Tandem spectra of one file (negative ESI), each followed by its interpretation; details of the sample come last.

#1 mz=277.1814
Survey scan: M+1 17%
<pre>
  65.9051 [2]
  147.0819 [17] (C10H11O- loss of C7H14O2)
  161.0975 [2] (C11H13O- loss of C6H12O2)
  187.9848 [2]
  191.0717 [5] (C11H11O3- loss of C6H14)
  233.1916 [43] (C16H25O- loss of CO2)
  277.1814 [100] (precursor)
</pre>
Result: Ion C17H25O3-, likely [M-H]- of C17H26O3; structure open. Confidence 1.00. RT 9.0 min. Energy setting: 40.

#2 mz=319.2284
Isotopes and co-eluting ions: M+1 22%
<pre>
  59.0139 [20] (C2H3O2-)
  69.0346 [4] (C4H5O-)
  107.0869 [4] (C8H11-)
  111.0818 [3]
  121.0759 [2]
  127.0767 [2]
  135.1182 [6] (C10H15- loss of C10H16O3)
  139.1133 [4] (C9H15O- loss of C11H16O2)
  153.1294 [2] (C10H17O- loss of C10H14O2)
  155.0719 [14]
  163.1133 [8] (C11H15O- loss of C9H16O2)
  163.1495 [8] (C12H19- loss of C8H12O3)
  167.1075 [3]
  179.1083 [45] (C11H15O2- loss of C9H16O)
  203.1808 [3] (C15H23- loss of C5H8O3)
  207.1032 [4] (C12H15O3- loss of C8H16)
  208.1105 [4]
  240.1003 [2]
  257.2280 [26] (C19H29- loss of CH2O3)
  275.2379 [4] (C19H31O- loss of CO2)
  301.2182 [29] (C20H29O2- loss of H2O)
  319.2285 [100] (precursor)
</pre>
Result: FA 20:4;O, C20H32O3, [M-H]- (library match). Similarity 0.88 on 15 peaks. RT 9.2 min. Energy setting: 40.

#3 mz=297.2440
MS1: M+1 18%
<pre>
  57.0346 [1] (C3H5O-)
  59.0139 [1] (C2H3O2-)
  71.0502 [1] (C4H7O-)
  97.0748 [1]
  155.1084 [2] (C9H15O2- loss of C9H18O)
  156.8982 [1]
  171.1030 [4] (C9H15O3- loss of C9H18)
  178.0069 [1]
  183.0126 [5]
  208.9788 [2]
  233.7406 [1]
  272.1999 [1]
  279.2339 [8] (C18H31O2- loss of H2O)
  297.2440 [100] (precursor)
</pre>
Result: Composition C18H33O3-; not identified further. Confidence 0.99. RT 9.5 min. Energy setting: 40.

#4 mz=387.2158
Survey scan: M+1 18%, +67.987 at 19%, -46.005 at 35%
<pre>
  59.0139 [13] (C2H3O2-)
  61.0103 [7]
  85.8661 [4]
  97.0659 [7] (C6H9O-)
  101.8555 [4]
  141.0562 [19] (C7H9O3-)
  167.1086 [24] (C10H15O2-)
  175.8917 [5]
  179.1081 [4] (C11H15O2-)
  230.0929 [8]
  232.0108 [4]
  257.2280 [9] (C19H29- loss of C2H3NaO5)
  262.0831 [11]
  281.2279 [6]
  282.1486 [5]
  301.2176 [12]
  319.2285 [100]
  327.9869 [5]
  341.2105 [14] (C20H30NaO3- loss of CH2O2)
  357.6916 [4]
  362.9510 [4]
  387.2149 [26] (precursor)
</pre>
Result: Composition C21H32NaO5-; not identified further. Another ion of the same compound would help confirm this. Confidence 0.98. RT 9.1 min. Energy setting: 40.

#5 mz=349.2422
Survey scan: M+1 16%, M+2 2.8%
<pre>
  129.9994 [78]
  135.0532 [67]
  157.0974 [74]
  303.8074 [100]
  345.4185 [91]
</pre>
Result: Unassigned. RT 9.3 min. Energy setting: 40.

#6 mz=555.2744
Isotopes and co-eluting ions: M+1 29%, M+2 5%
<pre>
  59.0139 [7] (C2H3O2-)
  78.9592 [20] (O3P-)
  96.9698 [2]
  152.9962 [25] (C3H6O5P-)
  171.0069 [5] (C3H8O6P-)
  227.0331 [3]
  229.1967 [5] (C17H25-)
  245.0435 [6] (C6H14O8P-)
  283.2436 [32] (C21H31-)
  303.8070 [2]
  327.2336 [100]
  555.2747 [34] (precursor)
</pre>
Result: [M-H]- of LPG 22:6, C28H45O9P (rule-based lipid annotation). RT 9.5 min. Energy setting: 40.

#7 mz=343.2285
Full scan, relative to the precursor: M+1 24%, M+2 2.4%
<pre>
  59.0139 [100] (C2H3O2-)
  69.0347 [13] (C4H5O-)
  71.0502 [15] (C4H7O-)
  76.9253 [8]
  87.0089 [21] (C3H3O3-)
  93.0522 [8]
  93.0712 [17] (C7H9-)
  94.9811 [10]
  95.0504 [11] (C6H7O-)
  101.0247 [24] (C4H5O3-)
  115.0406 [14] (C5H7O3-)
  133.1026 [9] (C10H13-)
  179.7855 [10]
  181.0587 [10]
  229.0138 [10]
  281.2283 [24] (C21H29- loss of CH2O3)
  299.3049 [9]
  303.7888 [17]
  303.8078 [20]
  343.2294 [52] (precursor)
</pre>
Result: Composition C22H31O3-; not identified further. Confidence 0.91. RT 9.5 min. Energy setting: 40.

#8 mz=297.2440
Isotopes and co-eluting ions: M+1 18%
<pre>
  90.0485 [1]
  157.0873 [4] (C8H13O3- loss of C10H20)
  159.9442 [1]
  169.1243 [1] (C10H17O2- loss of C8H16O)
  171.1034 [3] (C9H15O3- loss of C9H18)
  183.0125 [10]
  251.2376 [2] (C17H31O- loss of CH2O2)
  279.2338 [14] (C18H31O2- loss of H2O)
  297.2445 [100] (precursor)
</pre>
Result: Composition C18H33O3-; not identified further. Confidence 1.00. RT 9.2 min. Energy setting: 40.

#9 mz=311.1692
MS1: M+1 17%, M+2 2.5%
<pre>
  79.9575 [2]
  122.0970 [1]
  149.1450 [1]
  170.0047 [2]
  183.0125 [39] (C8H7O3S- loss of C9H20)
  184.0209 [2]
  197.0283 [19] (C9H9O3S- loss of C8H18)
  216.0095 [1]
  277.7292 [1]
  311.1693 [100] (precursor)
</pre>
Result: Ion C17H27O3S-, likely [M-H]- of C17H28O3S; structure open. Class: Benzene and substituted derivatives. Confidence 0.97. RT 9.1 min. Energy setting: 40.
Ranked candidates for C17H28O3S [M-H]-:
- 4-undecan-3-ylbenzenesulfonic acid, CCCCCCCCC(CC)c1ccc(S(=O)(=O)O)cc1 (0.13)
- 4-undecan-6-ylbenzenesulfonic acid, CCCCCC(CCCCC)c1ccc(S(=O)(=O)O)cc1 (0.11)
- C11-LAS, CCCCCCC(CCCC)c1ccc(S(=O)(=O)O)cc1 (0.07)
- 4-undecan-2-ylbenzenesulfonic acid, CCCCCCCCCC(C)c1ccc(S(=O)(=O)O)cc1 (0.07)
- none of these (0.62)

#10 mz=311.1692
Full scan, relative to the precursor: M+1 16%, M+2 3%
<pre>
  79.9570 [1]
  183.0126 [34] (C8H7O3S- loss of C9H20)
  184.0205 [11]
  197.0283 [1]
  216.0102 [3]
  311.1694 [100] (precursor)
</pre>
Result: Ion C17H27O3S-, likely [M-H]- of C17H28O3S; structure open. Class: Benzene and substituted derivatives. Confidence 0.99. RT 9.3 min. Energy setting: 40.
Ranked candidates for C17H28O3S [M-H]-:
- 4-undecan-3-ylbenzenesulfonic acid, CCCCCCCCC(CC)c1ccc(S(=O)(=O)O)cc1 (0.13)
- 4-undecan-6-ylbenzenesulfonic acid, CCCCCC(CCCCC)c1ccc(S(=O)(=O)O)cc1 (0.11)
- C11-LAS, CCCCCCC(CCCC)c1ccc(S(=O)(=O)O)cc1 (0.07)
- 4-undecan-2-ylbenzenesulfonic acid, CCCCCCCCCC(C)c1ccc(S(=O)(=O)O)cc1 (0.07)
- none of these (0.62)

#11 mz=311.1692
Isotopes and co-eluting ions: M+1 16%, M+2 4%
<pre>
  79.9576 [1]
  170.0046 [1]
  183.0126 [46] (C8H7O3S- loss of C9H20)
  184.0206 [6]
  197.0274 [1]
  208.9765 [2]
  216.0096 [2]
  303.7957 [2]
  311.1692 [100] (precursor)
</pre>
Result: Ion C17H27O3S-, likely [M-H]- of C17H28O3S; structure open. Confidence 0.98. RT 9.4 min. Energy setting: 40.
Ranked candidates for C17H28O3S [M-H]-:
- 4-undecan-3-ylbenzenesulfonic acid, CCCCCCCCC(CC)c1ccc(S(=O)(=O)O)cc1 (0.13)
- 4-undecan-6-ylbenzenesulfonic acid, CCCCCC(CCCCC)c1ccc(S(=O)(=O)O)cc1 (0.11)
- C11-LAS, CCCCCCC(CCCC)c1ccc(S(=O)(=O)O)cc1 (0.07)
- 4-undecan-2-ylbenzenesulfonic acid, CCCCCCCCCC(C)c1ccc(S(=O)(=O)O)cc1 (0.07)
- none of these (0.62)

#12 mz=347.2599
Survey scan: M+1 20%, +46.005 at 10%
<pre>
  59.0139 [6] (C2H3O2-)
  71.0139 [2] (C3H3O2-)
  79.9575 [8]
  80.9652 [5]
  87.0852 [3]
  93.9565 [3]
  98.0599 [3]
  169.0874 [27] (C9H13O3- loss of C13H22)
  177.1653 [11] (C13H21- loss of C9H14O3)
  208.9778 [4]
  226.9335 [3]
  247.1708 [17] (C16H23O2- loss of C6H12O)
  252.1754 [3]
  285.2594 [9] (C21H33- loss of CH2O3)
  288.2471 [3]
  303.2694 [4] (C21H35O- loss of CO2)
  303.7988 [6]
  329.2495 [57] (C22H33O2- loss of H2O)
  347.2601 [100] (precursor)
</pre>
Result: Composition C22H35O3-; not identified further. Confidence 1.00. RT 9.4 min. Energy setting: 40.

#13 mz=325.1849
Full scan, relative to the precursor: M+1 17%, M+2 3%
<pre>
  79.9573 [1]
  119.0506 [1]
  183.0126 [37] (C8H7O3S- loss of C10H22)
  184.0205 [10]
  197.0281 [2] (C9H9O3S- loss of C9H20)
  216.0103 [2]
  325.1850 [100] (precursor)
</pre>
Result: Ion C18H29O3S-, likely [M-H]- of C18H30O3S; structure open. Confidence 0.98. RT 9.5 min. Energy setting: 40.
Ranked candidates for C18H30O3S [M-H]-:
- 4-dodecan-3-ylbenzenesulfonic acid, CCCCCCCCCC(CC)c1ccc(S(=O)(=O)O)cc1 (0.17)
- 4-dodecan-6-ylbenzenesulfonic acid, CCCCCCC(CCCCC)c1ccc(S(=O)(=O)O)cc1 (0.12)
- 4-dodecan-2-ylbenzenesulfonic acid, CCCCCCCCCCC(C)c1ccc(S(=O)(=O)O)cc1 (0.06)
- Dodecylbenzenesulfonic acid, CCCCCCCCCCCCc1ccc(S(=O)(=O)O)cc1 (0.05)
- none of these (0.60)

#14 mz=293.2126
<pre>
  59.0139 [18] (C2H3O2-)
  71.0139 [6] (C3H3O2-)
  177.0927 [5] (C11H13O2- loss of C7H16O)
  192.1161 [8]
  205.1239 [8] (C13H17O2- loss of C5H12O)
  220.1473 [53]
  221.1552 [100] (C14H21O2- loss of C4H8O)
  222.1585 [2]
  236.1059 [60]
  293.2126 [10] (precursor)
</pre>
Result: Ion C18H29O3-, likely [M-H]- of C18H30O3; structure open. Confidence 0.95. RT 9.2 min. Energy setting: 40.

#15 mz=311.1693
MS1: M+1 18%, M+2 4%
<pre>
  79.9574 [3]
  80.9652 [1]
  96.9601 [1]
  98.9562 [3]
  98.9645 [1]
  170.0047 [1]
  183.0126 [27] (C8H7O3S- loss of C9H20)
  184.0209 [2]
  197.0283 [5] (C9H9O3S- loss of C8H18)
  198.0361 [2]
  216.0105 [1]
  230.0257 [1]
  311.1692 [100] (precursor)
</pre>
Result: Ion C17H27O3S-, likely [M-H]- of C17H28O3S; structure open. Confidence 0.97. RT 9.2 min. Energy setting: 40.
Ranked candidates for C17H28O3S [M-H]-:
- 4-undecan-3-ylbenzenesulfonic acid, CCCCCCCCC(CC)c1ccc(S(=O)(=O)O)cc1 (0.13)
- 4-undecan-6-ylbenzenesulfonic acid, CCCCCC(CCCCC)c1ccc(S(=O)(=O)O)cc1 (0.11)
- C11-LAS, CCCCCCC(CCCC)c1ccc(S(=O)(=O)O)cc1 (0.07)
- 4-undecan-2-ylbenzenesulfonic acid, CCCCCCCCCC(C)c1ccc(S(=O)(=O)O)cc1 (0.07)
- none of these (0.62)

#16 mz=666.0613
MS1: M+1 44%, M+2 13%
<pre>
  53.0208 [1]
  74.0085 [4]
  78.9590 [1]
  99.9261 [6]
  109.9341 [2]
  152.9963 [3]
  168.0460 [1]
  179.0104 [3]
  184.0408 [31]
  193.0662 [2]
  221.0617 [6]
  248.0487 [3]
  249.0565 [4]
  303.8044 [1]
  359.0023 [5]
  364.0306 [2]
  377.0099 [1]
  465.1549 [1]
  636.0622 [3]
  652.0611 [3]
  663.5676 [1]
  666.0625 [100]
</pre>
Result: No annotation. RT 9.5 min. Energy setting: 40.

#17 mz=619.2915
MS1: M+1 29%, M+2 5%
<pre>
  59.0138 [4] (C2H3O2-)
  78.9592 [100] (O3P-)
  96.9698 [22] (H2O4P-)
  152.9963 [85] (C3H6O5P-)
  223.0019 [4]
  241.0123 [54] (C6H10O8P-)
  259.2437 [6] (C19H31-)
  303.2335 [50] (C20H31O2-)
  303.7996 [3]
  315.0491 [13]
  439.2270 [7] (C23H36O6P- loss of C6H12O6)
  619.2922 [96] (precursor)
</pre>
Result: Fragments are those of a lysophosphatidylinositol. Mass fits LPI 20:4, C29H49O12P, as [M-H]-. RT 9.6 min. Energy setting: 40.

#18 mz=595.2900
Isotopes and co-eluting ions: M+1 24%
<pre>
  78.9592 [54] (O3P-)
  79.9948 [5]
  96.9699 [9] (H2O4P-)
  140.8547 [4]
  152.9964 [100] (C3H6O5P-)
  171.0067 [5] (C3H8O6P-)
  241.0126 [20] (C6H10O8P-)
  267.0652 [4]
  275.7966 [4]
  276.6989 [5]
  279.2333 [76] (C18H31O2-)
  315.0497 [11]
  493.8609 [5]
  595.2919 [62] (precursor)
</pre>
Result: lysophosphatidylinositol; LPI 18:2; C27H49O12P; [M-H]-. RT 9.5 min. Energy setting: 40.

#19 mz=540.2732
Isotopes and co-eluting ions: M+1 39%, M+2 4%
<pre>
  59.0139 [13] (C2H3O2-)
  71.0503 [42] (C4H7O-)
  78.9592 [100] (O3P-)
  101.0247 [73] (C4H5O3-)
  115.0403 [19] (C5H7O3-)
  140.0123 [39] (C2H7NO4P-)
  152.9966 [16] (C3H6O5P-)
  196.0388 [32] (C5H11NO5P-)
  214.0488 [51] (C5H13NO6P-)
  250.9568 [11]
  251.0232 [12]
  281.2281 [22]
  333.1635 [12] (C19H26O3P-)
  343.2289 [66]
  540.2736 [32] (precursor)
</pre>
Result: Composition C27H43NO8P-; not identified further. Confidence 0.96. RT 9.3 min. Energy setting: 40.

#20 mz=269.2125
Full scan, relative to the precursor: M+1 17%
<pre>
  59.0139 [92] (C2H3O2-)
  62.9641 [2]
  197.1914 [3]
  269.2126 [100] (precursor)
</pre>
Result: Composition C16H29O3-; not identified further. Confidence 0.99. RT 9.2 min. Energy setting: 40.

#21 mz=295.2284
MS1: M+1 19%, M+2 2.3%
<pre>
  78.1116 [1]
  127.1130 [1]
  141.1288 [1]
  171.1032 [23] (C9H15O3- loss of C9H16)
  195.1402 [1] (C12H19O2- loss of C6H12O)
  223.1618 [1]
  237.1093 [1]
  238.1111 [1]
  277.2178 [32] (C18H29O2- loss of H2O)
  295.2285 [100] (precursor)
</pre>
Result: Composition C18H31O3-; not identified further. May be an in-source fragment. Confidence 1.00. RT 9.1 min. Energy setting: 40.

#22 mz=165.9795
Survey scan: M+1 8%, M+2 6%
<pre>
  57.9756 [5] (CNS- loss of C6H4S)
  102.0352 [3] (C7H4N- loss of S2)
  134.0022 [2]
  134.0074 [17] (C7H4NS- loss of S)
  165.9796 [100] (precursor)
</pre>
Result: C7H5NS2, seen as [M-H]-; assigned to 2-Mercaptobenzothiazole, Sc1nc2ccccc2s1. Class: Benzothiazoles. Confidence 0.97. RT 9.4 min. Energy setting: 40.
Ranked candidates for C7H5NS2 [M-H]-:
- 2-Mercaptobenzothiazole, Sc1nc2ccccc2s1 (0.97)
- none of these (0.03)

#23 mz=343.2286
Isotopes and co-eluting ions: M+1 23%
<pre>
  59.0139 [4] (C2H3O2-)
  81.0346 [6] (C5H5O-)
  83.0504 [100] (C5H7O-)
  97.0661 [4]
  107.0870 [6] (C8H11-)
  109.0662 [16] (C7H9O-)
  121.1026 [8] (C9H13-)
  127.0405 [26] (C6H7O3-)
  133.1027 [9] (C10H13-)
  135.1184 [12] (C10H15-)
  141.0562 [6] (C7H9O3-)
  143.0719 [3]
  147.1183 [5] (C11H15- loss of C11H16O3)
  161.1343 [9] (C12H17- loss of C10H14O3)
  187.1497 [5] (C14H19- loss of C8H12O3)
  189.1654 [10] (C14H21- loss of C8H10O3)
  201.1649 [5] (C15H21- loss of C7H10O3)
  215.1811 [17] (C16H23- loss of C6H8O3)
  281.2280 [23] (C21H29- loss of CH2O3)
  299.2381 [8] (C21H31O- loss of CO2)
  325.2183 [6] (C22H29O2- loss of H2O)
  343.2288 [37] (precursor)
</pre>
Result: Composition C22H31O3-; not identified further. Confidence 1.00. RT 9.2 min. Energy setting: 40.

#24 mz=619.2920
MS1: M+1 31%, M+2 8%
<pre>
  59.0138 [3]
  78.9592 [75] (O3P-)
  96.9698 [14] (H2O4P-)
  152.9964 [83] (C3H6O5P-)
  171.0071 [2]
  223.0015 [5] (C6H8O7P-)
  241.0124 [31] (C6H10O8P-)
  259.2439 [3]
  303.2337 [32] (C20H31O2-)
  315.0494 [15]
  439.2254 [4] (C23H36O6P- loss of C6H12O6)
  619.2925 [100] (precursor)
</pre>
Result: Fragments are those of a lysophosphatidylinositol. Mass fits LPI 20:4, C29H49O12P, as [M-H]-. The chain is known only by its carbons and double bonds. RT 9.5 min. Energy setting: 40.

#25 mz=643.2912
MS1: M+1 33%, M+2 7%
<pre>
  59.0139 [5] (C2H3O2-)
  78.9592 [64] (O3P-)
  96.9698 [13] (H2O4P-)
  152.9963 [100] (C3H6O5P-)
  171.0068 [2]
  208.9776 [2]
  223.0017 [11] (C6H8O7P-)
  241.0125 [30] (C6H10O8P-)
  283.2437 [10] (C21H31-)
  303.7938 [2]
  315.0491 [25]
  327.2338 [21]
  643.2919 [96] (precursor)
</pre>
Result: LPI 22:6, C31H49O12P, [M-H]-; lysophosphatidylinositol by its class-specific fragments. RT 9.4 min. Energy setting: 40.

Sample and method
Organism or sample type: Homo sapiens
Mass spectrometer: Thermo Q Exactive HF-X Orbitrap
Method: reversed phase C18, negative mode
Material: monocytes (cultured cells)
Treatment: beta-glucan plus physiologic carbon sources
This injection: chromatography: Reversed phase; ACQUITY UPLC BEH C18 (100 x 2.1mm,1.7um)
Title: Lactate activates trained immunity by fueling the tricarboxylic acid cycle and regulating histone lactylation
